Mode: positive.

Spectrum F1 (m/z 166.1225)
166.1226[100.0] C10H16NO+ (precursor)
110.0600[12.1] C6H8NO+ (loss of C4H8)
138.0549[8.7]
96.0443[7.8] C5H6NO+ (loss of C5H10)
124.0757[6.4] C7H10NO+ (loss of C3H6)
120.0808[4.8] C8H10N+ (loss of C2H6O)
138.1276[4.1] C9H16N+ (loss of CO)
124.1121[3.3] C8H14N+ (loss of C2H2O)
107.0855[3.2] C8H11+ (loss of C2H5NO)
142.9671[2.9]
81.0700[2.9] C6H9+ (loss of C4H7NO)
121.1012[2.8] C9H13+ (loss of CH3NO)
98.0600[2.8] C5H8NO+ (loss of C5H8)
151.0753[2.7]
138.0913[2.5] C8H12NO+ (loss of C2H4)
148.1120[2.4] C10H14N+ (loss of H2O)
93.0700[2.1] C7H9+ (loss of C3H7NO)
96.0806[1.9] C6H10N+ (loss of C4H6O)
149.0961[1.9] C10H13O+ (loss of NH3)
148.0756[1.7]
97.0647[1.6] C6H9O+ (loss of C4H7N)
151.0628[1.6]
Call: The ion is C10H16NO+. (p = 0.99). RT 185 s.

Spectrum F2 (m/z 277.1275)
157.0495[100.0] C7H9O4+
133.0493[13.6] C5H9O4+
129.0180[9.6] C5H5O4+
105.0180[8.0] C3H5O4+
203.0921[3.9] C9H15O5+ (loss of C3H6O2)
139.0025[3.3]
259.1438[3.0]
115.0389[2.4] C5H7O3+
Call: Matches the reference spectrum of Triethyl citrate. Formula C12H20O7, ion [M+H]+, structure CCOC(=O)CC(O)(CC(=O)OCC)C(=O)OCC. RT 192 s.

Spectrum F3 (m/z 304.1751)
113.0596[100.0] C6H9O2+
287.1484[77.8] C14H23O6+ (loss of NH3)
133.0858[40.6] C6H13O3+
89.0597[34.9] C4H9O2+
304.1788[12.2] C14H26NO6+ (precursor)
259.1438[7.9]
199.0961[4.7] C10H15O4+
127.0755[2.4]
231.1491[2.3]
Call: The ion is C14H26NO6+. (p = 0.98). RT 193 s.

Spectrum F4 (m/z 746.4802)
185.1284[100.0] C9H17N2O2+
284.1965[88.2] C14H26N3O3+
86.0965[54.7] C5H12N+
397.2809[45.3]
157.1337[35.5] C8H17N2O+
239.1753[19.0] C13H23N2O2+
213.1596[18.2] C11H21N2O2+
185.1643[16.8] C10H21N2O+
298.2112[16.4]
468.3159[16.1]
227.1757[13.6] C12H23N2O2+
510.3657[12.5]
199.1801[12.1] C11H23N2O+
369.2871[11.2]
326.2442[11.1] C17H32N3O3+
120.0804[10.1] C8H10N+
581.4056[8.8]
253.1897[8.4]
355.2343[7.6]
237.1230[7.1] C12H17N2O3+
256.1661[6.8] C12H22N3O3+
166.0861[5.6] C9H12NO2+
Call: Ion C38H64N7O8+, likely [M+H]+ of C38H63N7O8; structure open. Class: Polypeptides. (p = 0.99). RT 197 s.

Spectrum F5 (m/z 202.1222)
202.1217[100.0] C13H16NO+ (precursor)
91.0542[14.4] C7H7+
105.0698[9.7] C8H9+ (loss of C5H7NO)
157.0115[8.6]
124.0757[8.0] C7H10NO+ (loss of C6H6)
109.0647[5.8] C7H9O+ (loss of C6H7N)
143.0855[5.1] C11H11+ (loss of C2H5NO)
174.1274[5.0] C12H16N+ (loss of CO)
160.0755[4.8] C10H10NO+ (loss of C3H6)
111.0677[4.2]
110.0600[3.9] C6H8NO+ (loss of C7H8)
117.0700[2.4] C9H9+ (loss of C4H7NO)
157.1015[2.4] C12H13+ (loss of CH3NO)
119.0600[1.8]
96.0807[1.7] C6H10N+
145.1007[1.7] C11H13+ (loss of C2H3NO)
175.1226[1.5]
174.0904[1.4] C11H12NO+ (loss of C2H4)
184.1114[1.4] C13H14N+ (loss of H2O)
118.0645[1.3] C8H8N+ (loss of C5H8O)
185.0957[1.3] C13H13O+ (loss of NH3)
185.0786[1.2]
Call: The ion is C13H16NO+. (p = 0.98). RT 198 s.

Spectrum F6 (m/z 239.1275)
105.0334[100.0] C7H5O+
163.0753[96.2] C10H11O2+ (loss of C3H8O2)
Call: Ion C13H19O4+, likely [M+H]+ of C13H18O4; structure open. (p = 0.98). RT 199 s.

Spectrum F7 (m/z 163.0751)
105.0334[100.0] C7H5O+ (loss of C3H6O)
163.0751[32.8] C10H11O2+ (precursor)
Call: Ion C10H11O2+, likely [M+H]+ of C10H10O2; structure open. (p = 0.97). RT 200 s.
Ranked candidates for C10H10O2 [M+H]+: 22% Allyl benzoate, C=CCOC(=O)c1ccccc1 | 22% Benzoylacetone, CC(=O)CC(=O)c1ccccc1 | 13% 1-(7-methoxycyclohepta-1,3,4,6-tetraen-1-yl)ethanone, COC1=CC=C=CC=C1C(C)=O | 43% not listed

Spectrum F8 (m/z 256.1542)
163.0753[100.0] C10H11O2+ (loss of C3H11NO2)
105.0335[37.9] C7H5O+
232.9280[8.5]
250.9389[5.6]
84.9598[4.3]
238.1227[4.2]
229.1337[3.6]
238.0990[2.2]
189.1021[2.0]
Call: Ion C13H22NO4+, likely [M+NH4]+ of C13H18O4; structure open. (p = 0.96). RT 205 s.
Ranked candidates for C13H18O4 [M+NH4]+: 4% 1-(2-hydroxypropoxy)propan-2-yl benzoate, CC(O)COCC(C)OC(=O)c1ccccc1 | 4% 2-(2-hydroxypropoxy)propyl benzoate, CC(O)COC(C)COC(=O)c1ccccc1 | 4% 1-(1-hydroxypropan-2-yloxy)propan-2-yl benzoate, CC(CO)OCC(C)OC(=O)c1ccccc1 | 88% not listed

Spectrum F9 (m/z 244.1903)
226.1800[100.0] C13H24NO2+ (loss of H2O)
180.1745[24.8] C12H22N+ (loss of CH2O2 + H2O)
163.1480[11.1] C12H19+ (loss of CH7NO3)
81.0700[6.3] C6H9+
95.0854[5.7] C7H11+
208.1693[5.3] C13H22NO+ (loss of 2 H2O)
181.1585[5.2] C12H21O+ (loss of CH5NO2)
83.0856[5.2] C6H11+
107.0854[4.6] C8H11+
173.1324[4.5] C13H17+ (loss of H9NO3)
198.1849[4.3] C12H24NO+ (loss of CH2O2)
97.1011[4.2] C7H13+
121.1010[3.7]
226.1219[3.6]
Call: Ion C13H26NO3+, likely [M+H]+ of C13H25NO3; structure open. Class: Fatty Acyls. (p = 0.99). RT 205 s.
Ranked candidates for C13H25NO3 [M+H]+: 21% 13-amino-13-oxotridecanoic acid, NC(=O)CCCCCCCCCCCC(=O)O (in silico) | 79% not listed

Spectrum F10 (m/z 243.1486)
243.1489[100.0] C15H19N2O+ (precursor)
94.0287[26.5] C5H4NO+
91.0541[14.0] C7H7+
150.0912[5.7] C9H12NO+ (loss of C6H7N)
152.0942[3.7] C8H12N2O+•
105.0697[3.7] C8H9+
137.0709[3.6] C7H9N2O+
84.0807[2.1] C5H10N+
228.1263[1.5]
111.0551[1.2] C5H7N2O+
198.1275[1.1] C14H16N+ (loss of CH3NO)
133.0645[1.0]
94.0652[1.0]
132.0806[0.9]
144.0806[0.8]
159.0919[0.7]
112.0758[0.7]
184.1120[0.6]
215.1548[0.6]
201.1019[0.6]
226.1223[0.6]
187.0865[0.6]
Call: Ion C15H19N2O+, likely [M+H]+ of C15H18N2O; structure open. (p = 0.96). RT 208 s.
Ranked candidates for C15H18N2O [M+H]+: 13% CC(C)C=C1N=C(CCc2ccccc2)NC1=O (in silico) | 87% not listed

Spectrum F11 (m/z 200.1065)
105.0698[100.0] C8H9+ (loss of C5H5NO)
200.1063[59.2] C13H14NO+ (precursor)
91.0542[57.5] C7H7+
155.0161[31.0]
109.0647[21.7] C7H9O+ (loss of C6H5N)
133.0647[8.9] C9H9O+ (loss of C4H5N)
119.0603[5.4]
124.0519[5.2]
96.0443[3.9]
158.0963[3.2]
107.0491[2.7]
122.0600[2.2]
182.0962[2.0]
Call: The ion is C13H14NO+. (p = 1.00). RT 210 s.

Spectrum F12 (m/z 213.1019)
213.1017[100.0] C13H13N2O+ (precursor)
96.0443[37.0] C5H6NO+
130.0650[11.4] C9H8N+ (loss of C4H5NO)
84.0444[3.7] C4H6NO+
88.0757[3.3]
135.0552[2.3] C7H7N2O+ (loss of C6H6)
186.0909[2.1] C12H12NO+ (loss of HCN)
195.0905[1.8] C13H11N2+ (loss of H2O)
82.9448[1.5]
172.0751[1.2]
115.1224[1.1]
132.0802[1.0]
185.1065[1.0]
153.0656[1.0]
198.0787[1.0]
Call: The ion is C13H13N2O+. (p = 0.99). RT 210 s.

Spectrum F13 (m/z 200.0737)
105.0698[100.0] C8H9+ (loss of CH5NO2S)
91.0541[79.9] C7H7+
155.0160[59.2] C7H7O2S+ (loss of C2H7N)
109.0647[43.6] C7H9O+ (loss of C2H5NOS)
140.0704[12.1] C7H10NO2+ (loss of C2H4S)
122.0598[12.1] C7H8NO+ (loss of C2H6OS)
119.0603[11.0]
124.0518[10.8] C7H8O2+•
133.0647[9.3] C9H9O+ (loss of H5NOS)
96.0443[6.7] C5H6NO+
172.1118[6.4]
107.0491[6.0] C7H7O+ (loss of C2H7NOS)
200.0730[5.8] C9H14NO2S+ (precursor)
158.0962[5.1]
131.0492[4.8] C9H7O+ (loss of H7NOS)
182.0960[4.3]
106.0412[3.9]
128.9507[3.8]
146.9611[3.4]
95.0490[2.4]
Call: Ion C9H14NO2S+, likely [M+H]+ of C9H13NO2S; structure open. (p = 0.92). RT 211 s.
Ranked candidates for C9H13NO2S [M+H]+: 23% N-Ethyl-o-toluenesulfonamide, CCNS(=O)(=O)c1ccccc1C | 9% N,N,2-trimethylbenzenesulfonamide, Cc1ccccc1S(=O)(=O)N(C)C | 6% Ethyl tosylamide, CCNS(=O)(=O)c1ccc(C)cc1 | 4% N1,N1,4-trimethylbenzene-1-sulfonamide, Cc1ccc(S(=O)(=O)N(C)C)cc1 | 58% not listed

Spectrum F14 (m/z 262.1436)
118.0650[100.0] C8H8N+
81.0700[28.6] C6H9+
164.0705[16.6] C9H10NO2+ (loss of C6H10O)
90.9766[11.3]
105.0697[10.6] C8H9+
84.0808[7.9] C5H10N+
244.1323[7.4] C15H18NO2+ (loss of H2O)
91.0541[5.2] C7H7+
99.0803[4.9] C6H11O+
220.1336[2.9]
Call: Ion C15H20NO3+, likely [M+H]+ of C15H19NO3; structure open. (p = 0.94). RT 213 s.
Ranked candidates for C15H19NO3 [M+H]+: 11% CC(C)CCC(=O)NC(=Cc1ccccc1)C(=O)O (in silico) | 89% not listed

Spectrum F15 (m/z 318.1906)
213.1121[100.0] C11H17O4+
123.0804[67.7] C8H11O+
301.1639[48.0] C15H25O6+ (loss of NH3)
318.1951[43.7]
151.0754[36.1] C9H11O2+
195.1015[32.3]
169.0858[31.2] C9H13O3+
95.0855[24.6] C7H11+
133.0857[22.0] C6H13O3+
257.1383[21.6] C13H21O5+ (loss of C2H7NO)
167.1067[20.2] C10H15O2+
89.0597[18.8] C4H9O2+
157.0495[15.3] C7H9O4+
109.0646[6.0] C7H9O+
113.0597[5.4] C6H9O2+
141.0910[3.2]
87.0438[3.0]
Call: Ion C15H28NO6+, likely [M+NH4]+ of C15H24O6; structure open. (p = 0.86). RT 217 s.

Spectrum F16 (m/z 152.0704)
152.0706[100.0] C8H10NO2+ (precursor)
137.0470[50.5] C7H7NO2+•
134.0600[21.3] C8H8NO+ (loss of H2O)
108.0808[13.3] C7H10N+ (loss of CO2)
88.0231[13.1]
88.0042[7.3]
93.0572[5.4] C6H7N+•
97.0094[4.1]
79.0181[3.1] C5H3O+ (loss of C3H7NO)
97.0285[2.8] C5H5O2+ (loss of C3H5N)
115.9640[2.8]
120.0444[2.4] C7H6NO+ (loss of CH4O)
106.0651[2.2] C7H8N+ (loss of CH2O2)
90.0629[1.9]
134.0964[1.8]
111.0201[1.8]
100.0138[1.0]
107.0491[1.0]
Call: The ion is C8H10NO2+. May be an in-source fragment. (p = 1.00). RT 220 s.

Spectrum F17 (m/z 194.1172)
194.1173[100.0] C11H16NO2+ (precursor)
135.0439[43.1] C8H7O2+ (loss of C3H9N)
124.0758[4.0] C7H10NO+ (loss of C4H6O)
138.0913[3.0] C8H12NO+ (loss of C3H4O)
109.0647[2.7] C7H9O+ (loss of C4H7NO)
107.0489[2.5] C7H7O+ (loss of C4H9NO)
152.1064[2.1] C9H14NO+ (loss of C2H2O)
110.0601[1.7]
95.0854[1.6]
135.1165[1.6]
149.0597[1.4]
98.0599[1.3]
107.0853[1.3]
166.0859[1.2]
166.0492[1.2]
122.0601[1.1]
81.0700[1.0]
Call: The ion is C11H16NO2+. (p = 1.00). RT 222 s.

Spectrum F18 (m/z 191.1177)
191.1190[100.0] C11H15N2O+ (precursor)
135.0802[18.0] C9H11O+ (loss of C2H4N2)
148.0632[10.6] C8H8N2O+•
96.0806[5.6] C6H10N+ (loss of C5H5NO)
145.1012[5.4]
133.0647[4.5] C9H9O+ (loss of C2H6N2)
120.0443[3.0] C7H6NO+ (loss of C4H9N)
105.9627[2.8]
163.1228[2.7] C10H15N2+ (loss of CO)
173.0955[1.7]
94.0287[1.6] C5H4NO+ (loss of C6H11N)
105.0696[1.5] C8H9+ (loss of C3H6N2O)
107.0490[1.5] C7H7O+ (loss of C4H8N2)
85.0284[1.4]
146.0963[1.2] C10H12N+ (loss of CH3NO)
176.0944[1.0]
94.0652[1.0] C6H8N+ (loss of C5H7NO)
132.0809[0.9] C9H10N+ (loss of C2H5NO)
96.0443[0.9] C5H6NO+ (loss of C6H9N)
120.0809[0.8] C8H10N+ (loss of C3H5NO)
110.0602[0.8] C6H8NO+ (loss of C5H7N)
121.0844[0.7]
Call: Ion C11H15N2O+, likely [M+H]+ of C11H14N2O; structure open. (p = 0.91). RT 223 s.
Ranked candidates for C11H14N2O [M+H]+: 36% Cytisine, O=c1cccc2n1CC1CNCC2C1 | 64% not listed

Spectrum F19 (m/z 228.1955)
95.0855[100.0] C7H11+
175.1480[87.5] C13H19+ (loss of 2 H2O + NH3)
109.1011[63.1] C8H13+
81.0700[39.3] C6H9+
83.0856[38.5] C6H11+
193.1586[35.3] C13H21O+ (loss of H2O + NH3)
97.1011[27.9] C7H13+
133.1010[23.0] C10H13+ (loss of C3H13NO2)
119.0854[18.3] C9H11+
228.1956[15.5] C13H26NO2+ (precursor)
93.0699[13.4] C7H9+
147.1168[12.3] C11H15+ (loss of C2H11NO2)
211.1691[12.0] C13H23O2+ (loss of NH3)
151.1480[11.7] C11H19+ (loss of C2H7NO2)
111.0805[11.0] C7H11O+
137.0959[10.8]
97.0648[10.4] C6H9O+
91.0541[8.7] C7H7+
149.1323[8.7] C11H17+ (loss of C2H9NO2)
105.0699[8.5] C8H9+
135.1168[7.7] C10H15+ (loss of C3H11NO2)
123.1166[7.3] C9H15+
Call: The ion is C13H26NO2+. (p = 1.00). RT 229 s.

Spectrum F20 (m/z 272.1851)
195.1378[100.0] C12H19O2+ (loss of C2H7NO2)
255.1590[63.7] C14H23O4+ (loss of NH3)
109.1014[6.4] C8H13+
192.9110[4.5]
151.1479[4.2] C11H19+
139.0752[4.1] C8H11O2+
254.1545[3.3]
149.1322[3.3]
254.2474[3.3]
193.1584[3.2]
137.0958[3.2]
210.9216[2.8]
Call: The ion is C14H26NO4+. (p = 1.00). RT 231 s.

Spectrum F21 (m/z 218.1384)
106.0134[100.0] C2H4NO4+
88.0029[24.2] C2H2NO3+
131.0490[5.0]
97.0647[2.2]
Call: The ion is C10H20NO4+. (p = 0.99). RT 238 s.

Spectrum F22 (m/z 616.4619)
117.0909[100.0] C6H13O2+
175.1326[44.1] C9H19O3+
115.0754[18.7] C6H11O2+
233.1748[16.8] C12H25O4+
99.0805[7.9] C6H11O+
120.0808[7.2]
89.0594[6.0] C4H9O2+
447.3462[3.9]
101.0961[3.8]
133.0859[3.5]
344.1358[3.3]
207.0643[3.0]
157.1222[2.9]
291.2169[2.5]
97.0647[2.1]
Call: PPG (10), CC(O)COC(C)COC(C)COC(C)COC(C)COC(C)COC(C)COC(C)COC(C)COC(C)CO or a close isomer (C30H62O11, [M+NH4]+). (p = 0.93). RT 259 s.
Ranked candidates for C30H62O11 [M+NH4]+: 47% PPG (10), CC(O)COC(C)COC(C)COC(C)COC(C)COC(C)COC(C)COC(C)COC(C)COC(C)CO | 10% CC(O)COC(C)COC(C)COC(C)COC(C)COCC(C)OCC(C)OCC(C)OCC(C)OCC(C)O | 43% not listed

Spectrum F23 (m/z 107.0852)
107.0854[100.0] C8H11+ (precursor)
91.0542[72.6] C7H7+ (loss of CH4)
105.0698[39.3]
79.0544[12.9] C6H7+ (loss of C2H4)
92.0621[1.7]
95.0488[1.5]
Call: The ion is C8H11+. (p = 1.00). RT 268 s.
Ranked candidates for C8H12O [M+H-H2O]+: 7% 2,5-dimethylcyclohexa-2,4-dien-1-ol, CC1=CC=C(C)C(O)C1 | 6% 1,5-dimethylcyclohexa-2,4-dien-1-ol, CC1=CC=CC(C)(O)C1 | 5% 1,4-dimethylcyclohexa-2,4-dien-1-ol, CC1=CCC(C)(O)C=C1 | 82% not listed

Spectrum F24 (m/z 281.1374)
135.0803[100.0] C9H11O+
107.0855[44.2] C8H11+
85.0284[10.4] C4H5O2+
83.0492[9.8] C5H7O+
129.0545[9.2] C6H9O3+
111.0440[8.2] C6H7O2+
147.0650[8.1] C6H11O4+
119.0855[7.2] C9H11+
91.0389[6.5] C3H7O3+
81.0336[4.5] C5H5O+
99.0440[2.7]
91.0540[2.3]
87.0442[2.1]
82.9450[2.1]
Call: The ion is C15H21O5+. (p = 0.99). RT 270 s.
Ranked candidates for C15H22O6 [M+H-H2O]+: 9% Cc1ccc(C2OC(CO)C(O)C(C(O)CO)O2)cc1C | 5% Cc1ccc(C2OCC(O)C(C(O)C(O)CO)O2)c(C)c1 | 86% not listed

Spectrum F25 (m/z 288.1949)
167.1429[100.0] C11H19O+
242.1900[34.5] C17H24N+ (loss of CH2O2)
260.2005[23.1] C17H26NO+ (loss of CO)
200.1431[14.6] C14H18N+ (loss of C4H8O2)
185.1534[8.7] C11H21O2+
125.0960[8.6] C8H13O+
214.1588[6.5] C15H20N+ (loss of C3H6O2)
218.1539[6.5] C14H20NO+ (loss of C4H6O)
122.0599[4.7] C7H8NO+
149.1324[4.2] C11H17+
104.0494[4.1] C7H6N+
109.1010[4.0] C8H13+
172.1117[3.5]
107.0854[3.4]
111.0802[2.1]
Call: The ion is C18H26NO2+. (p = 0.99). RT 280 s.

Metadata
Organism: Homo sapiens
Acquired on: Q Exactive
Preparation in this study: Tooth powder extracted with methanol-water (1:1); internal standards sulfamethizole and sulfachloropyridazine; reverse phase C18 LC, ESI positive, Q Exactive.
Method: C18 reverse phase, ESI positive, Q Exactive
Clinical group: no disease reported
Extract: methanol-water (1:1)
Material: tooth powder
Title: phase2 1000 teeth
Tags: Teeth, Stains
